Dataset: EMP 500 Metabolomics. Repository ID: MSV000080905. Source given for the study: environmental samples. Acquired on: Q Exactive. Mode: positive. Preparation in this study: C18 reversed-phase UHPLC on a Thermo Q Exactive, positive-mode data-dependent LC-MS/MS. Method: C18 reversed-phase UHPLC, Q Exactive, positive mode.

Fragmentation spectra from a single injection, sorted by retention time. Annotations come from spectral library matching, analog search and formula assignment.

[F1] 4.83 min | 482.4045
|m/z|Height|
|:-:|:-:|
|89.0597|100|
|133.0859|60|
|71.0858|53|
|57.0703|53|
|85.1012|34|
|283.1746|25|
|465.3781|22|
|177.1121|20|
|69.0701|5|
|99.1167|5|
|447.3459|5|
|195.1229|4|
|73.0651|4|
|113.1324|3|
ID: Ion C25H56NO7+, likely [M+NH4]+ of C25H52O7; structure open.
Peak formulas, by exact mass: 57.0703 C4H9+ | 69.0701 C5H9+ | 71.0858 C5H11+ | 85.1012 C6H13+ | 99.1167 C7H15+ | 283.1746 C12H27O7+ | 465.3781 C25H53O7+ (NH3 lost)
Ranked candidates for C25H52O7 [M+NH4]+: CCCCCCCCCCCCCOCCOCCOCCOCCOCCOCCO: 30% | CC(C)CCCCCCCCCCOCCOCCOCCOCCOCCOCCO: 11% | none of these: 59%

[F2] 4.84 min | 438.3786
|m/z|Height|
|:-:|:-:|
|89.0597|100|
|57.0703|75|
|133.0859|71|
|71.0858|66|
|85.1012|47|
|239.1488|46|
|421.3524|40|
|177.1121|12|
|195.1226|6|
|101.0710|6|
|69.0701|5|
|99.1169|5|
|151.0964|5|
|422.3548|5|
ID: Ion C23H52NO6+, likely [M+NH4]+ of C23H48O6; structure open.
Peak formulas, by exact mass: 57.0703 C4H9+ | 69.0701 C5H9+ | 71.0858 C5H11+ | 85.1012 C6H13+ | 99.1169 C7H15+ | 151.0964 C6H15O4+ | 195.1226 C8H19O5+ | 239.1488 C10H23O6+ | 421.3524 C23H49O6+ (NH3 lost)
Ranked candidates for C23H48O6 [M+NH4]+: 2-[2-[2-[2-(2-tridecoxyethoxy)ethoxy]ethoxy]ethoxy]ethanol, CCCCCCCCCCCCCOCCOCCOCCOCCOCCO: 30% | none of these: 70%

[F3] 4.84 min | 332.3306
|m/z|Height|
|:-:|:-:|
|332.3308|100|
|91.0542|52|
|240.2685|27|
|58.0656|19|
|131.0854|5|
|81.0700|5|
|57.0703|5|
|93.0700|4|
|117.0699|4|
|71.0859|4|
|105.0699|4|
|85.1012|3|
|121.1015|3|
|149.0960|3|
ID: [M]+ of C23H42N: Benzyl-dimethyl-tetradecylammonium, CCCCCCCCCCCCCC[N+](C)(C)Cc1ccccc1, or an isomer much like it.
Peak formulas, by exact mass: 57.0703 C4H9+ | 58.0656 C3H8N+ | 71.0859 C5H11+ | 81.0700 C6H9+ | 85.1012 C6H13+ | 91.0542 C7H7+ | 93.0700 C7H9+ | 105.0699 C8H9+ | 117.0699 C9H9+ | 121.1015 C9H13+ | 131.0854 C10H11+ | 240.2685 C16H34N+ (C7H8 lost) | 332.3308 C23H42N+ precursor
Ranked candidates for C23H42N [M]+: Benzyl-dimethyl-tetradecylammonium, CCCCCCCCCCCCCC[N+](C)(C)Cc1ccccc1: 100% | none of these: 0%

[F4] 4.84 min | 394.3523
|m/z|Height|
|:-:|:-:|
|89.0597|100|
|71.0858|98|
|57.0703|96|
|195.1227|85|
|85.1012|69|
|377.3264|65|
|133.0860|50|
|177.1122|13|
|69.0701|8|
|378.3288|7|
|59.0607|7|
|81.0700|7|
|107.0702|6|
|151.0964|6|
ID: Ion C21H48NO5+, likely [M+NH4]+ of C21H44O5; structure open. Class: Organooxygen compounds.
Peak formulas, by exact mass: 57.0703 C4H9+ | 69.0701 C5H9+ | 71.0858 C5H11+ | 81.0700 C6H9+ | 85.1012 C6H13+ | 107.0702 C4H11O3+ | 151.0964 C6H15O4+ | 195.1227 C8H19O5+ | 377.3264 C21H45O5+ (NH3 lost)
Ranked candidates for C21H44O5 [M+NH4]+: 2-[2-[2-(2-tridecoxyethoxy)ethoxy]ethoxy]ethanol, CCCCCCCCCCCCCOCCOCCOCCOCCO: 30% | 2-[2-[2-[2-(11-methyldodecoxy)ethoxy]ethoxy]ethoxy]ethanol, CC(C)CCCCCCCCCCOCCOCCOCCOCCO: 5% | none of these: 65%

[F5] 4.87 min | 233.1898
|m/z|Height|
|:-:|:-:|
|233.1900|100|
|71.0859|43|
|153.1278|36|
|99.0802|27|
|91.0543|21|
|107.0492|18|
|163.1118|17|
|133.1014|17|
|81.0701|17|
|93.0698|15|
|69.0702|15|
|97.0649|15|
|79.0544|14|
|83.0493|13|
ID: The ion is C16H25O+.
Peak formulas, by exact mass: 69.0702 C5H9+ | 71.0859 C5H11+ | 79.0544 C6H7+ | 81.0701 C6H9+ | 83.0493 C5H7O+ | 91.0543 C7H7+ | 93.0698 C7H9+ | 97.0649 C6H9O+ | 99.0802 C6H11O+ | 107.0492 C7H7O+ | 133.1014 C10H13+ | 153.1278 C10H17O+ (C6H8 lost) | 163.1118 C11H15O+ (C5H10 lost) | 233.1900 C16H25O+ precursor

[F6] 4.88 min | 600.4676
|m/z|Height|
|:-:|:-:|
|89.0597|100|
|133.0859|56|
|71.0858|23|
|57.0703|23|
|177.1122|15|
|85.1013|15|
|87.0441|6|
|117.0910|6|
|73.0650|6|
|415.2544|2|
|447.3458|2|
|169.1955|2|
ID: Neutral formula C30H62O10 ([M+NH4]+); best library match Polidocanol, SMILES CCCCCCCCCCCCOCCOCCOCCOCCOCCOCCOCCOCCOCCO. Chain isomers are possible.
Peak formulas, by exact mass: 57.0703 C4H9+ | 71.0858 C5H11+ | 73.0650 C4H9O+ | 85.1013 C6H13+ | 89.0597 C4H9O2+ | 117.0910 C6H13O2+ | 133.0859 C6H13O3+ | 177.1122 C8H17O4+

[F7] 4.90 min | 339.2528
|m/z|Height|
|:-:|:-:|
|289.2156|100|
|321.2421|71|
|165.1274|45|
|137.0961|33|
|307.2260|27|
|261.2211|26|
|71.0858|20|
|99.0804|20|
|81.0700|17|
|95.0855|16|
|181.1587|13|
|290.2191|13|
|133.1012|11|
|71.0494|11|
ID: Ion C20H35O4+, likely [M+H]+ of C20H34O4; structure open.
Peak formulas, by exact mass: 71.0494 C4H7O+ | 71.0858 C5H11+ | 81.0700 C6H9+ | 95.0855 C7H11+ | 99.0804 C6H11O+ | 133.1012 C10H13+ | 137.0961 C9H13O+ | 165.1274 C11H17O+ | 181.1587 C12H21O+ | 261.2211 C18H29O+ (C2H6O3 lost) | 289.2156 C19H29O2+ (CH6O2 lost) | 307.2260 C19H31O3+ (CH4O lost) | 321.2421 C20H33O3+ (H2O lost)

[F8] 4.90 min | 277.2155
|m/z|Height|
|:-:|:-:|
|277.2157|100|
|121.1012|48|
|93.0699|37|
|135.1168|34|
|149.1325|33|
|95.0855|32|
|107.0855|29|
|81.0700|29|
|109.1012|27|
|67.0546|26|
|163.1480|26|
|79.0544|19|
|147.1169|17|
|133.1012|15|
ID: The ion is C18H29O2+.
Peak formulas, by exact mass: 67.0546 C5H7+ | 79.0544 C6H7+ | 81.0700 C6H9+ | 93.0699 C7H9+ | 95.0855 C7H11+ | 107.0855 C8H11+ | 109.1012 C8H13+ | 121.1012 C9H13+ | 133.1012 C10H13+ | 135.1168 C10H15+ | 147.1169 C11H15+ | 149.1325 C11H17+ | 163.1480 C12H19+ | 277.2157 C18H29O2+ precursor

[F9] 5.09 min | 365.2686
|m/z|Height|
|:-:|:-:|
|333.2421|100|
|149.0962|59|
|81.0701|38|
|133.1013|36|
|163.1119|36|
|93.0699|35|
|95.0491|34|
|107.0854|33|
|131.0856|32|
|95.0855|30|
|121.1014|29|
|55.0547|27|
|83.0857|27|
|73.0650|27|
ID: Ion C22H37O4+, likely [M+H]+ of C22H36O4; structure open.
Peak formulas, by exact mass: 55.0547 C4H7+ | 73.0650 C4H9O+ | 81.0701 C6H9+ | 83.0857 C6H11+ | 93.0699 C7H9+ | 95.0491 C6H7O+ | 95.0855 C7H11+ | 107.0854 C8H11+ | 121.1014 C9H13+ | 131.0856 C10H11+ | 133.1013 C10H13+ | 149.0962 C10H13O+ | 163.1119 C11H15O+ | 333.2421 C21H33O3+ (CH4O lost)
Ranked candidates for C22H36O4 [M+H]+: methyl 18-methoxy-11-oxoicosa-12,14,16-trienoate, CCC(C=CC=CC=CC(=O)CCCCCCCCCC(=O)OC)OC: 7% | CCCCC(C)(O)CC=CC1C=CC(=O)C1CCCCCCC(=O)OC: 5% | CCCCCC(O)CC=CC=CC=CC=CC(CCCC(=O)OC)OC: 4% | methyl 17-methoxy-10-oxoicosa-11,13,15-trienoate, CCCC(C=CC=CC=CC(=O)CCCCCCCCC(=O)OC)OC: 3% | none of these: 81%

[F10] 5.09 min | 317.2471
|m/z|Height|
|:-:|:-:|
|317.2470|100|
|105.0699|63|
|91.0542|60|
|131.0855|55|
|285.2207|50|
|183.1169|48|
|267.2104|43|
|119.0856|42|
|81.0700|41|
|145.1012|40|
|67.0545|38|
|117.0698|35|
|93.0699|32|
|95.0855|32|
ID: The ion is C21H33O2+.
Peak formulas, by exact mass: 67.0545 C5H7+ | 81.0700 C6H9+ | 91.0542 C7H7+ | 93.0699 C7H9+ | 95.0855 C7H11+ | 105.0699 C8H9+ | 117.0698 C9H9+ | 119.0856 C9H11+ | 131.0855 C10H11+ | 145.1012 C11H13+ | 267.2104 C20H27+ (CH6O2 lost) | 285.2207 C20H29O+ (CH4O lost) | 317.2470 C21H33O2+ precursor

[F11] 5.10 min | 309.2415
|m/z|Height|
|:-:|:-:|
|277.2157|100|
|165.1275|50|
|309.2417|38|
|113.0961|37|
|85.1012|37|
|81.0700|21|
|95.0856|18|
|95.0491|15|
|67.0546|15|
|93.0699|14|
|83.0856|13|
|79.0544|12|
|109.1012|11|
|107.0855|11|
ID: The ion is C19H33O3+. Class: Fatty Acyls.
Peak formulas, by exact mass: 67.0546 C5H7+ | 79.0544 C6H7+ | 81.0700 C6H9+ | 83.0856 C6H11+ | 85.1012 C6H13+ | 93.0699 C7H9+ | 95.0491 C6H7O+ | 95.0856 C7H11+ | 107.0855 C8H11+ | 109.1012 C8H13+ | 113.0961 C7H13O+ | 165.1275 C11H17O+ | 277.2157 C18H29O2+ (CH4O lost) | 309.2417 C19H33O3+ precursor

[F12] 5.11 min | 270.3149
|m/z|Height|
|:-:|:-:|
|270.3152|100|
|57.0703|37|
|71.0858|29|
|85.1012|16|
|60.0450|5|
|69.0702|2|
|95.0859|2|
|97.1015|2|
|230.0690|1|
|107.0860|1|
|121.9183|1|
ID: The ion is C18H40N+. Class: Organonitrogen compounds.
Peak formulas, by exact mass: 57.0703 C4H9+ | 69.0702 C5H9+ | 71.0858 C5H11+ | 85.1012 C6H13+ | 97.1015 C7H13+ | 270.3152 C18H40N+ precursor
